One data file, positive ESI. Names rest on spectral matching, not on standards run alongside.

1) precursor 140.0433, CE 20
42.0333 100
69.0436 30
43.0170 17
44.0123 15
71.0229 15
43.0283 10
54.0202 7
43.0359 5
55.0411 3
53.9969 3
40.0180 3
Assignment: The ion is C5H6N3O2+. Possibly formed in the source. Confidence 1.00. Eluted at 347 s.

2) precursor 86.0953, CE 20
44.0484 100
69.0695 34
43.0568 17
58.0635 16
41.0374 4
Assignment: The ion is C5H12N+. Confidence 0.92. Eluted at 343 s.

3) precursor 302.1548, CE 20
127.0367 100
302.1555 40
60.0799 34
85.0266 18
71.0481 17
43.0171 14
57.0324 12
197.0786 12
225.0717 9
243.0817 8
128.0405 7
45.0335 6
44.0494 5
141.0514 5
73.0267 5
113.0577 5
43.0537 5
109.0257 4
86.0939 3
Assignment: Main product ions: 127.0367 C6H7O3+, 60.0799 C3H10N+. Ion C14H24NO6+, likely [M+H]+ of C14H23NO6; structure open. Likely class: Fatty Acyls. Confidence 0.91. Eluted at 319 s.

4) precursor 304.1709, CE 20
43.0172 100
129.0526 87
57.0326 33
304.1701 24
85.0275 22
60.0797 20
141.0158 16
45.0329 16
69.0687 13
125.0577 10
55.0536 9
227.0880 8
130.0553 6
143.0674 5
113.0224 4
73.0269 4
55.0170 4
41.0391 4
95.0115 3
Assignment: The ion is C14H26NO6+. Likely class: Fatty Acyls. Confidence 0.99. Eluted at 341 s.

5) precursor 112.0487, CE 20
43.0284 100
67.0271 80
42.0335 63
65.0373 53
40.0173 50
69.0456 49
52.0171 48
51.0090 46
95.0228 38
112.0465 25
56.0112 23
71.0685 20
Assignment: Neutral losses: H3N (ammonia) to 95.0228. [M+H]+ of C4H5N3O. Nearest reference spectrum Cytosine, Nc1cc[nH]c(=O)n1; the fit is partial, so an isomer is as likely. Eluted at 320 s.

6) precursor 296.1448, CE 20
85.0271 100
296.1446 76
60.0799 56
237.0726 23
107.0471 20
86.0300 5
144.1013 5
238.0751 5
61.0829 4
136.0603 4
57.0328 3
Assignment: The ion is C15H22NO5+. Likely class: Fatty Acyls. Confidence 1.00. Eluted at 345 s.
Chance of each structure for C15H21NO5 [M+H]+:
- 4-hydroxyphenylacetoylcarnitine, C[N+](C)(C)CC(CC(=O)[O-])OC(=O)Cc1ccc(O)cc1, p=0.28
- C[N+](C)(C)CC(CC(=O)[O-])OC(=O)Cc1cccc(O)c1 (in silico), p=0.03
- not listed, p=0.69

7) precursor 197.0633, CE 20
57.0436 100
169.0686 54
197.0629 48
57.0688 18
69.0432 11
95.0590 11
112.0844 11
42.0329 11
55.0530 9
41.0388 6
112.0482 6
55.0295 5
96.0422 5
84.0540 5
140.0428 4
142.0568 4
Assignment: Ion C7H9N4O3+, likely [M+H]+ of C7H8N4O3; structure open. Likely class: Imidazopyrimidines. Confidence 0.97. Eluted at 326 s.
Chance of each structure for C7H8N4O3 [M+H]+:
- 1,3-dimethyluric acid, Cn1c(=O)c2[nH]c(=O)[nH]c2n(C)c1=O, p=0.44
- 1,9-dimethyluric acid, Cn1c(=O)[nH]c2c([nH]c(=O)n2C)c1=O, p=0.07
- CN1C(=O)NC2=NC(=O)N(C)C2C1=O, p=0.04
- not listed, p=0.45

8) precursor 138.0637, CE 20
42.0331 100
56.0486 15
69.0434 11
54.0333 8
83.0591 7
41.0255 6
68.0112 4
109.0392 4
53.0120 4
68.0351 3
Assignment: Ion C6H8N3O+, likely [M+H]+ of C6H7N3O; structure open. Confidence 0.92. Eluted at 333 s.

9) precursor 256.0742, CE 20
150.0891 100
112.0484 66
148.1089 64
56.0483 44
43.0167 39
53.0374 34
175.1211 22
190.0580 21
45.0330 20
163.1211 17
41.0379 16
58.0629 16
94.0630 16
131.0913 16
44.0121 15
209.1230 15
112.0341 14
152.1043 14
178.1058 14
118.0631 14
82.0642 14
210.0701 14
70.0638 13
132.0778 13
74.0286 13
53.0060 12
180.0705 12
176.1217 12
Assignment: Fragments: 150.0891 C9H12NO+, 112.0484 C4H6N3O+. Ion C10H14N3O3S+; neutral C10H13N3O3S, RDBE 6; structure open. Eluted at 334 s.

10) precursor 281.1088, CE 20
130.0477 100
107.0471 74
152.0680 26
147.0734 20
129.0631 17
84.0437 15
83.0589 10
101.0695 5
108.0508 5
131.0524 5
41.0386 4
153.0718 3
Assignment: Ion C13H17N2O5+, likely [M+H]+ of C13H16N2O5; structure open. Likely class: Carboxylic acids and derivatives. Confidence 0.99. Eluted at 338 s.
Chance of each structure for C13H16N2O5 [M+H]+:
- NC(=O)CCC(NC(=O)Cc1ccc(O)cc1)C(=O)O (in silico), p=0.21
- 3-hydroxyphenylacetoylglutamine, NC(=O)CCC(NC(=O)Cc1cccc(O)c1)C(=O)O, p=0.08
- not listed, p=0.71

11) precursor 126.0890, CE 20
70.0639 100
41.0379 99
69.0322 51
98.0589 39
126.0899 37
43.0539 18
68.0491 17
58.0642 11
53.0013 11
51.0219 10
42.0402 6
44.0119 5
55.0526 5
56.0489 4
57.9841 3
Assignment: The ion is C7H12NO+. Possibly formed in the source. Confidence 0.97. Eluted at 340 s.

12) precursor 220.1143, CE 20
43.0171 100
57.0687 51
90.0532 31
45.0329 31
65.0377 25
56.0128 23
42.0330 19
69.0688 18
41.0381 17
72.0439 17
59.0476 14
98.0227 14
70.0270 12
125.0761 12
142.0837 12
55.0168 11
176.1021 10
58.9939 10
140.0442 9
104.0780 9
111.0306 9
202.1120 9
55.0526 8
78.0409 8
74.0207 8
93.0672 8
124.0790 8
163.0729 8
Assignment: Ion C9H18NO5+, likely [M+H]+ of C9H17NO5; structure open. Confidence 0.95. Eluted at 327 s.
Chance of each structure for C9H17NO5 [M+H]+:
- pantothenic acid, CC(C)(CO)C(O)C(=O)NCCC(=O)O, p=0.22
- not listed, p=0.78

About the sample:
Sample origin: Homo sapiens
Acquired on: Bruker TIMS tof MS
Material: urine
Extract: untreated raw urine
Sample: chromatography: Reversed phase; Bruker Intensity Solo 1.8 C18-2 (2.1 × 100 mm 1.8 μm 90 Å); factor: Metabolite peak Area; sample source: Urine
Project: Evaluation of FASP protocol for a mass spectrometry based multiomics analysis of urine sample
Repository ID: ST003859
